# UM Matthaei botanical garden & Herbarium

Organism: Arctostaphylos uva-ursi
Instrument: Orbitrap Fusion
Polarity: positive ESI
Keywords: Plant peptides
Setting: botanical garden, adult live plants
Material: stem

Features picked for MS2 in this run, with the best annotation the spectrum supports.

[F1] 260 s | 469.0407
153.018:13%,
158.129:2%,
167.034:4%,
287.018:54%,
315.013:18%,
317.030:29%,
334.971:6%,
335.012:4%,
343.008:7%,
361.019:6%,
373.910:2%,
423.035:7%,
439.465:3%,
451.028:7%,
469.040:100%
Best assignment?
Best ion formula, uncertain: C22H13O12+. Confidence 0.73.
Assigned peaks: 153.018: C7H5O4+ | 317.030: C15H9O8+ | 361.019: C16H9O10+ | 423.035: C21H11O10+ (CH2O2 lost) | 469.040: C22H13O12+ (precursor)

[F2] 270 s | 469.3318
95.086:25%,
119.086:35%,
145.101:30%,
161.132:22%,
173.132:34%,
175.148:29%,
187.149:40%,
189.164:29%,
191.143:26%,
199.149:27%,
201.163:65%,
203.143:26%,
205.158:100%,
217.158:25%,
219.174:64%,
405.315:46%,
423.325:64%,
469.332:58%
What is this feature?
Ion formula C30H45O4+; adduct and structure open. Confidence 1.00.
Assigned peaks: 95.086: C7H11+ | 119.086: C9H11+ | 145.101: C11H13+ | 161.132: C12H17+ | 173.132: C13H17+ | 175.148: C13H19+ | 187.149: C14H19+ | 189.164: C14H21+ | 191.143: C13H19O+ | 199.149: C15H19+ | 201.163: C15H21+ | 203.143: C14H19O+ | 205.158: C14H21O+ | 217.158: C15H21O+ | 219.174: C15H23O+ | 405.315: C29H41O+ (CH2O2 + H2O lost) | 423.325: C29H43O2+ (CH2O2 lost) | 469.332: C30H45O4+ (precursor)

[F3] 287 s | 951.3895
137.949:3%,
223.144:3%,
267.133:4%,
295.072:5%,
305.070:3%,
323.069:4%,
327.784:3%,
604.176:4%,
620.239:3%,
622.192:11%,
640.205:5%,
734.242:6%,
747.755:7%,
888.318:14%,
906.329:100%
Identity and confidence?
Unknown.

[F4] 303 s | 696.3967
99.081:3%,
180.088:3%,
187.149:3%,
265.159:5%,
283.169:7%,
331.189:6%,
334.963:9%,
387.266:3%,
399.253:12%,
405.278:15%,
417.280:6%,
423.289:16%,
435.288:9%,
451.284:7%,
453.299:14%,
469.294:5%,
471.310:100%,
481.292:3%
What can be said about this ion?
Likely formula C36H54O12 ([M+NH4]+, ion C36H58NO12+). Confidence 0.93.
Assigned peaks: 265.159: C19H21O+ | 283.169: C19H23O2+ | 331.189: C20H27O4+ | 399.253: C25H35O4+ | 423.289: C28H39O3+ | 453.299: C29H41O4+ | 469.294: C29H41O5+ | 471.310: C29H43O5+

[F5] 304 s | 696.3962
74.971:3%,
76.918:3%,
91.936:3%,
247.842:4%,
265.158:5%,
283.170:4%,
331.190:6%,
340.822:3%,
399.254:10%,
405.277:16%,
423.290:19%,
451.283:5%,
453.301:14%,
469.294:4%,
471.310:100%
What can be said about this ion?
Likely formula C36H54O12 ([M+NH4]+, ion C36H58NO12+). Confidence 0.93.
Assigned peaks: 265.158: C19H21O+ | 331.190: C20H27O4+ | 399.254: C25H35O4+ | 423.290: C28H39O3+ | 453.301: C29H41O4+ | 469.294: C29H41O5+ | 471.310: C29H43O5+
